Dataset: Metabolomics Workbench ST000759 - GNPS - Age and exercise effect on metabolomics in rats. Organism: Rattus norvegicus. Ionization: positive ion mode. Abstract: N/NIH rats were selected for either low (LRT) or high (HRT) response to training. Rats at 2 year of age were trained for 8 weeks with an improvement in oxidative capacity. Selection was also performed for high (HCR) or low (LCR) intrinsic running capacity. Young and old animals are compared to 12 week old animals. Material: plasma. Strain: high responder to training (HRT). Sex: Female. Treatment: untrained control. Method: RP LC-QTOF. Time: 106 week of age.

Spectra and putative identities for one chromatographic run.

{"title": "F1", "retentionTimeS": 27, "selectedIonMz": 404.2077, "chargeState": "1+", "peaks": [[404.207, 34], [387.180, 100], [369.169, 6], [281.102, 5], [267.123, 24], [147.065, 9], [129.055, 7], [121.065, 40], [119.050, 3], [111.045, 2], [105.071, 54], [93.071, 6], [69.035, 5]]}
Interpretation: Ion C22H30NO6+, likely [M+NH4]+ of C22H26O6; structure open. Confidence 0.99.
Ranked candidates for C22H26O6 [M+NH4]+: 0.47 Cc1ccc(C2OC3COC(c4ccc(C)cc4)OC3C(C(O)CO)O2)cc1; 0.06 Cc1cccc(C2OC3COC(c4cccc(C)c4)OC3C(C(O)CO)O2)c1; 0.05 Cc1ccccc1C1OC2COC(c3ccccc3C)OC2C(C(O)CO)O1; 0.04 Cc1ccc(C2OCC(C3OC(c4ccc(C)cc4)OC3C(O)CO)O2)cc1; 0.38 other
Fragment ions: 93.071 = C7H9+; 105.071 = C8H9+; 121.065 = C8H9O+; 129.055 = C6H9O3+; 147.065 = C6H11O4+; 267.123 = C14H19O5+ loss of C8H11NO; 281.102 = C14H17O6+ loss of C8H13N; 369.169 = C22H25O5+ loss of H2O + NH3; 387.180 = C22H27O6+ loss of NH3; 404.207 = precursor

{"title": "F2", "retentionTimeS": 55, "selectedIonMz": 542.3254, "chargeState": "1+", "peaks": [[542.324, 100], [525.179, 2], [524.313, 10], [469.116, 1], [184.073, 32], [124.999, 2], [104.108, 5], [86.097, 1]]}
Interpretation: LPC 20:5, C28H48NO7P, [M+H]+; lysophosphatidylcholine by its class-specific fragments. Double-bond position and branching are not determined.
Fragment ions: 104.108 = C5H14NO+; 124.999 = C2H6O4P+; 184.073 = C5H15NO4P+; 524.313 = C28H47NO6P+ loss of H2O; 542.324 = precursor

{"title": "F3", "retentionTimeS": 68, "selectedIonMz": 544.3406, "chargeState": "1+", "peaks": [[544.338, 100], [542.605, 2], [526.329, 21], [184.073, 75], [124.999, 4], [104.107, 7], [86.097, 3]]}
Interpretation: [M+H]+ of LPC 20:4, C28H50NO7P (rule-based lipid annotation). The chain is known only by its carbons and double bonds.
Fragment ions: 104.107 = C5H14NO+; 124.999 = C2H6O4P+; 184.073 = C5H15NO4P+; 526.329 = C28H49NO6P+ loss of H2O; 544.338 = precursor

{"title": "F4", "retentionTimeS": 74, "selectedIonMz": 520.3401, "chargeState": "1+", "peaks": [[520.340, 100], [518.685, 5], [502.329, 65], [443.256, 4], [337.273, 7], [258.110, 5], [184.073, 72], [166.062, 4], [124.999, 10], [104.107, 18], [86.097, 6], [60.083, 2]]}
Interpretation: [M+H]+ of LPC 18:2, C26H50NO7P (rule-based lipid annotation).
Fragment ions: 86.097 = C5H12N+; 104.107 = C5H14NO+; 124.999 = C2H6O4P+; 166.062 = C5H13NO3P+; 184.073 = C5H15NO4P+; 258.110 = C8H21NO6P+; 337.273 = C21H37O3+ loss of C5H14NO4P; 443.256 = C23H40O6P+ loss of C3H11NO; 502.329 = C26H49NO6P+ loss of H2O; 520.340 = precursor

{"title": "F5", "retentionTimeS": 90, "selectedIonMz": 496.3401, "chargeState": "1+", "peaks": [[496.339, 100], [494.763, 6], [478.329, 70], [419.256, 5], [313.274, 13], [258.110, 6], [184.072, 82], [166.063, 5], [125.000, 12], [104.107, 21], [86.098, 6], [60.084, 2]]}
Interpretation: Level 3: LPC 16:0 | C24H50NO7P | [M+H]+.
Fragment ions: 104.107 = C5H14NO+; 125.000 = C2H6O4P+; 166.063 = C5H13NO3P+; 184.072 = C5H15NO4P+; 258.110 = C8H21NO6P+; 313.274 = C19H37O3+ loss of C5H14NO4P; 419.256 = C21H40O6P+ loss of C3H11NO; 478.329 = C24H49NO6P+ loss of H2O; 496.339 = precursor

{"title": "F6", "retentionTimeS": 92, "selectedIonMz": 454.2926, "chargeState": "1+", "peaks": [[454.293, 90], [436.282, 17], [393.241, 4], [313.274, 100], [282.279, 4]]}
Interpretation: Lipid: LPE 16:0 (C21H44NO7P, [M+H]+).
Fragment ions: 282.279 = C18H36NO+ loss of C3H9O6P; 313.274 = C19H37O3+ loss of C2H8NO4P; 393.241 = C19H38O6P+ loss of C2H7NO; 436.282 = C21H43NO6P+ loss of H2O; 454.293 = precursor

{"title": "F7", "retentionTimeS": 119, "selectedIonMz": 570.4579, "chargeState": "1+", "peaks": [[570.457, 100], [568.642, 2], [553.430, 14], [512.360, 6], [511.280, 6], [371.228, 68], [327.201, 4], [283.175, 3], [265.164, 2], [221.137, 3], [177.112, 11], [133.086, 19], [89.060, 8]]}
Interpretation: Ion C29H64NO9+, likely [M+NH4]+ of C29H60O9; structure open. Class: Organooxygen compounds. Confidence 0.96.
Ranked candidates for C29H60O9 [M+NH4]+: 0.23 CCCCCCCCCCCC(C)OCCOCCOCCOCCOCCOCCOCCOCCO; 0.06 CCCCCCCCCCCCCOCCOCCOCCOCCOCCOCCOCCOCCO; 0.03 CCCCCCC(CCCCCC)OCCOCCOCCOCCOCCOCCOCCOCCO (in silico); 0.68 other
Fragment ions: 89.060 = C4H9O2+; 133.086 = C6H13O3+; 177.112 = C8H17O4+; 221.137 = C10H21O5+; 283.175 = C12H27O7+; 327.201 = C14H31O8+; 371.228 = C16H35O9+ loss of C13H29N; 553.430 = C29H61O9+ loss of NH3; 570.457 = precursor

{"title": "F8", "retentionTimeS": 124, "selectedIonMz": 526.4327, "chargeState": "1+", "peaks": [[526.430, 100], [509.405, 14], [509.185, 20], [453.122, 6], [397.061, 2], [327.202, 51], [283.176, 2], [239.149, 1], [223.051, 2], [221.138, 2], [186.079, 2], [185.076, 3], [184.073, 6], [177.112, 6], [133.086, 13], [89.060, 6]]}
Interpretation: Ion C27H60NO8+, likely [M+NH4]+ of C27H56O8; structure open. Class: Organooxygen compounds. Confidence 0.91.
Fragment ions: 184.073 = C9H12O4+•; 327.202 = C14H31O8+ loss of C13H29N; 509.405 = C27H57O8+ loss of NH3; 526.430 = precursor

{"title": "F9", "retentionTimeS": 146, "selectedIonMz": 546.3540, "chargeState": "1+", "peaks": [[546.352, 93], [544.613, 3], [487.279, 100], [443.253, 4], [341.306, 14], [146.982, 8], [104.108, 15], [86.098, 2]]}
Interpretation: [M+Na]+ of LPC 18:0, C26H54NO7P; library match, given at the level the spectrum supports. (lysophosphatidylcholine).
Fragment ions: 104.108 = C5H14NO+; 146.982 = C2H5NaO4P+; 341.306 = C21H41O3+; 443.253 = C21H41NaO6P+ loss of C5H13NO; 487.279 = C23H45NaO7P+ loss of C3H9N; 546.352 = precursor

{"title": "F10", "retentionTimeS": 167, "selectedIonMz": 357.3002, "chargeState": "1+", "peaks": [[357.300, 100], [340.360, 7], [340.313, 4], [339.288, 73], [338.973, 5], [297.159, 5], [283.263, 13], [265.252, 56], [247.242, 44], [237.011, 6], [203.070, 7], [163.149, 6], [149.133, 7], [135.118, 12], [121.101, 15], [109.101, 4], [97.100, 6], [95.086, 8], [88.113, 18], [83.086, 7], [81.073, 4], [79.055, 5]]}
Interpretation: Lipid MG 18:1 (C21H40O4, [M+H]+); chains and positions are not fixed. Confidence 0.94.
Fragment ions: 79.055 = C6H7+; 83.086 = C6H11+; 95.086 = C7H11+; 109.101 = C8H13+; 121.101 = C9H13+; 135.118 = C10H15+; 149.133 = C11H17+; 163.149 = C12H19+ loss of C9H22O4; 247.242 = C18H31+ loss of C3H10O4; 265.252 = C18H33O+ loss of C3H8O3; 283.263 = C18H35O2+ loss of C3H6O2; 339.288 = C21H39O3+ loss of H2O; 357.300 = precursor

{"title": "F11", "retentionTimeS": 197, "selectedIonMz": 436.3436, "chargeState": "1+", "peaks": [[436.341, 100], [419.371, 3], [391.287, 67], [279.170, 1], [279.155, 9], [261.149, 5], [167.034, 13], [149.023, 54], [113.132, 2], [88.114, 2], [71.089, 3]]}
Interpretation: Ion C26H46NO4+, likely [M+NH4]+ of C26H42O4; structure open. Class: Benzene and substituted derivatives. Confidence 0.94.
Fragment ions: 149.023 = C8H5O3+; 167.034 = C8H7O4+; 391.287 = C24H39O4+ loss of C2H7N; 436.341 = precursor

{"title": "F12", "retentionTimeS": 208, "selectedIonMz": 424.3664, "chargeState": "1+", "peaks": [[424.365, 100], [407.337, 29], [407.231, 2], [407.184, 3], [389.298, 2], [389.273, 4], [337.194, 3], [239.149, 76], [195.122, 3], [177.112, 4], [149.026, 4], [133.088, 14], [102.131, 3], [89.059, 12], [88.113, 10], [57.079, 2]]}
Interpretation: Laureth-5, CCCCCCCCCCCCOCCOCCOCCOCCOCCO or a close isomer (C22H46O6, [M+NH4]+). Class: Organooxygen compounds. Confidence 0.93.
Ranked candidates for C22H46O6 [M+NH4]+: 0.38 Laureth-5, CCCCCCCCCCCCOCCOCCOCCOCCOCCO; 0.04 CCCCCCCCCCC(C)OCCOCCOCCOCCOCCO; 0.58 other
Fragment ions: 239.149 = C10H23O6+ loss of C12H27N; 407.337 = C22H47O6+ loss of NH3; 424.365 = precursor

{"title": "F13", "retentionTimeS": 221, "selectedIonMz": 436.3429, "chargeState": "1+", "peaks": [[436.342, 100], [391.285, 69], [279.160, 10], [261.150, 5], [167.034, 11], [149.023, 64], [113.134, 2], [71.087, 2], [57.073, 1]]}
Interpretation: Ion C26H46NO4+, likely [M+NH4]+ of C26H42O4; structure open. Class: Benzene and substituted derivatives. Confidence 0.94.
Fragment ions: 149.023 = C8H5O3+; 167.034 = C8H7O4+; 279.160 = C16H23O4+ loss of C10H23N; 391.285 = C24H39O4+ loss of C2H7N; 436.342 = precursor

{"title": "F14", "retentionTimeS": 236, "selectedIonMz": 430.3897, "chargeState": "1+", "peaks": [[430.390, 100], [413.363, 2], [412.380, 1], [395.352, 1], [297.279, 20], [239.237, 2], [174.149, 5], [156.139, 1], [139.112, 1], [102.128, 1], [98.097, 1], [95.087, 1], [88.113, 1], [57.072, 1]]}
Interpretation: Composition C25H52NO4+; not identified further. Class: Fatty Acyls. Confidence 1.00.
Fragment ions: 88.113 = C5H14N+; 102.128 = C6H16N+; 156.139 = C9H18NO+; 174.149 = C9H20NO2+; 239.237 = C16H31O+ loss of C9H21NO3; 297.279 = C19H37O2+ loss of C6H15NO2; 395.352 = C25H47O3+ loss of H2O + NH3; 412.380 = C25H50NO3+ loss of H2O; 413.363 = C25H49O4+ loss of NH3; 430.390 = precursor

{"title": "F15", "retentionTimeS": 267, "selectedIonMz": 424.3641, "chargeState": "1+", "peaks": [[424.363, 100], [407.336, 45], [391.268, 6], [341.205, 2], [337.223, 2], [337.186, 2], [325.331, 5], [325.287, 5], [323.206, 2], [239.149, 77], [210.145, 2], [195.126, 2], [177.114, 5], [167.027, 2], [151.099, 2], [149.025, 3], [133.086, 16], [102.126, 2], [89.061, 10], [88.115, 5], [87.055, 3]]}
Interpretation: Laureth-5, CCCCCCCCCCCCOCCOCCOCCOCCOCCO or a close isomer (C22H46O6, [M+NH4]+). Class: Organooxygen compounds. Confidence 0.93.
Ranked candidates for C22H46O6 [M+NH4]+: 0.38 Laureth-5, CCCCCCCCCCCCOCCOCCOCCOCCOCCO; 0.04 CCCCCCCCCCC(C)OCCOCCOCCOCCOCCO; 0.58 other
Fragment ions: 239.149 = C10H23O6+ loss of C12H27N; 407.336 = C22H47O6+ loss of NH3; 424.363 = precursor

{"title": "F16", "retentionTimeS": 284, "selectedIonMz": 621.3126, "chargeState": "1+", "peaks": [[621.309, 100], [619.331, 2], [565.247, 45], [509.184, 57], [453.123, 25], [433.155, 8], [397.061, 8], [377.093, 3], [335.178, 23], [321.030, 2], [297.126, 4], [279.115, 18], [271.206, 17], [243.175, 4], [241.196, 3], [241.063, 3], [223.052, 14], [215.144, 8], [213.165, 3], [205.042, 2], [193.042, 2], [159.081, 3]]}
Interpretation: Ion C33H51O7P2+, likely [M+H]+ of C33H50O7P2; structure open. Class: Benzene and substituted derivatives. Confidence 0.96.
Ranked candidates for C33H50O7P2 [M+H]+: 0.30 CC(C)(C)c1ccc(OP2OCC3(CO2)COP(=O)(Oc2ccc(C(C)(C)C)cc2C(C)(C)C)OC3)c(C(C)(C)C)c1; 0.04 CC(C)(C)c1ccc(OP2(=O)OCC3(CO2)COP(=O)(c2ccc(C(C)(C)C)cc2C(C)(C)C)OC3)c(C(C)(C)C)c1 (in silico); 0.66 other
Fragment ions: 159.081 = C11H11O+; 213.165 = C16H21+; 215.144 = C15H19O+; 223.052 = C11H12O3P+; 241.196 = C18H25+; 243.175 = C17H23O+; 271.206 = C19H27O+; 279.115 = C15H20O3P+; 377.093 = C15H23O7P2+; 397.061 = C17H19O7P2+; 433.155 = C19H31O7P2+ loss of C14H20; 453.123 = C21H27O7P2+ loss of C12H24; 509.184 = C25H35O7P2+ loss of C8H16; 565.247 = C29H43O7P2+ loss of C4H8; 621.309 = precursor

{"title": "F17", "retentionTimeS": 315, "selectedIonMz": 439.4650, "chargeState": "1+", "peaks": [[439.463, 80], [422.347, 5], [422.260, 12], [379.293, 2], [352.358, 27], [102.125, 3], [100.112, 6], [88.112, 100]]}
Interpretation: Composition C28H59N2O+; not identified further. Confidence 0.97.
Fragment ions: 88.112 = C5H14N+; 100.112 = C6H14N+; 352.358 = C23H46NO+ loss of C5H13N; 439.463 = precursor

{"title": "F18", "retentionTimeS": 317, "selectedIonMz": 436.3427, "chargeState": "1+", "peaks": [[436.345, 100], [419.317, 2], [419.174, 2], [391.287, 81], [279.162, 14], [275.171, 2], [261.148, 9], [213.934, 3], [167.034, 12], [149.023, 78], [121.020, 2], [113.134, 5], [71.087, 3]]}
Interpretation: Ion C26H46NO4+, likely [M+NH4]+ of C26H42O4; structure open. Class: Benzene and substituted derivatives. Confidence 0.94.
Fragment ions: 149.023 = C8H5O3+; 167.034 = C8H7O4+; 391.287 = C24H39O4+ loss of C2H7N; 436.345 = precursor

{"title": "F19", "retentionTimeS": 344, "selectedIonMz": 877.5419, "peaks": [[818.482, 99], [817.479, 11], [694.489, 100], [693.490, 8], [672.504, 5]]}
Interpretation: No confident match or formula.

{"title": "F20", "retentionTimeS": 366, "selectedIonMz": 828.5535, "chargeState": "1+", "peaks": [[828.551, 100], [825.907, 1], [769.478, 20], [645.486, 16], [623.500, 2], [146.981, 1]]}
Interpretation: Ion C46H80NNaO8P+, likely [M+Na]+ of C46H80NO8P; structure open. Class: Glycerophospholipids. Confidence 0.92.
Fragment ions: 769.478 = C43H71NaO8P+ loss of C3H9N; 828.551 = precursor

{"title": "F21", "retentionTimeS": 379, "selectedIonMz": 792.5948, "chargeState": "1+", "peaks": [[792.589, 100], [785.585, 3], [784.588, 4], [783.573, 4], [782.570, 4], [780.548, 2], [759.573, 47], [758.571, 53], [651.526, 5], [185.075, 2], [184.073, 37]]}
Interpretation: [M+H]+ of PC O-38:6, C46H82NO7P (rule-based lipid annotation).
Fragment ions: 184.073 = C5H15NO4P+; 792.589 = precursor

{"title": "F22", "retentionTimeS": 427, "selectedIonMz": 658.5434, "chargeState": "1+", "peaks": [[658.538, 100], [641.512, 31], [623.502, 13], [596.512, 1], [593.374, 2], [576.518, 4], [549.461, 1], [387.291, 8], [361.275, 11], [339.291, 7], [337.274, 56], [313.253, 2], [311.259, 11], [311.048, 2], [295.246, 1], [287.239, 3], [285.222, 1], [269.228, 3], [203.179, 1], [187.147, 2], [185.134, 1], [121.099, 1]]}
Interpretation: diacylglycerol; DG 38:6; C41H68O5; [M+NH4]+. Only the total of carbons and double bonds is known.
Fragment ions: 269.228 = C20H29+; 287.239 = C20H31O+; 311.259 = C19H35O3+; 337.274 = C21H37O3+; 339.291 = C21H39O3+; 361.275 = C23H37O3+; 387.291 = C25H39O3+; 576.518 = C40H66NO+ loss of CH6O4; 623.502 = C41H67O4+ loss of H2O + NH3; 641.512 = C41H69O5+ loss of NH3; 658.538 = precursor

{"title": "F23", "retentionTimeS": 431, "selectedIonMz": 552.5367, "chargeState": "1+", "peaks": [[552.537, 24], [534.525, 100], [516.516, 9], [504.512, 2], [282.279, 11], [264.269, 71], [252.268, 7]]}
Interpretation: ceramide; Cer 18:1;O2/17:0; C35H69NO3; [M+H]+.
Fragment ions: 252.268 = C17H34N+; 264.269 = C18H34N+; 282.279 = C18H36NO+; 516.516 = C35H66NO+ loss of 2 H2O; 534.525 = C35H68NO2+ loss of H2O; 552.537 = precursor

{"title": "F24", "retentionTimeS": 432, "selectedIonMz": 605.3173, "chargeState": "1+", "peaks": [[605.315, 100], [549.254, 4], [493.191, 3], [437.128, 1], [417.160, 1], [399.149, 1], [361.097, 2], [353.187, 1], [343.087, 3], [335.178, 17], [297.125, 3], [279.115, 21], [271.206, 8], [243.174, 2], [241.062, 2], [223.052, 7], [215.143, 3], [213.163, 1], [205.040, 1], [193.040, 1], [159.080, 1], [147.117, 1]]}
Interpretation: Level 3: C33H50O6P2 | [M+H]+ | Bis (2,4-di-tert-butylphenyl) pentaerythritol diphosphite or isomer | CC(C)(C)c1ccc(OP2OCC3(CO2)COP(Oc2ccc(C(C)(C)C)cc2C(C)(C)C)OC3)c(C(C)(C)C)c1.
Fragment ions: 159.080 = C11H11O+; 213.163 = C16H21+; 215.143 = C15H19O+; 223.052 = C11H12O3P+; 243.174 = C17H23O+; 271.206 = C19H27O+; 279.115 = C15H20O3P+; 335.178 = C19H28O3P+; 605.315 = precursor

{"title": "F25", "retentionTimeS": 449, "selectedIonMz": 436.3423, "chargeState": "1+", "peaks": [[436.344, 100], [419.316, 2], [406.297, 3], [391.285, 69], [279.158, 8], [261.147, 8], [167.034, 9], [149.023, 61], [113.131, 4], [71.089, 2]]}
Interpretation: Ion C26H46NO4+, likely [M+NH4]+ of C26H42O4; structure open. Class: Benzene and substituted derivatives. Confidence 0.94.
Fragment ions: 149.023 = C8H5O3+; 167.034 = C8H7O4+; 279.158 = C16H23O4+ loss of C10H23N; 391.285 = C24H39O4+ loss of C2H7N; 406.297 = C24H40NO4+ loss of C2H6; 436.344 = precursor
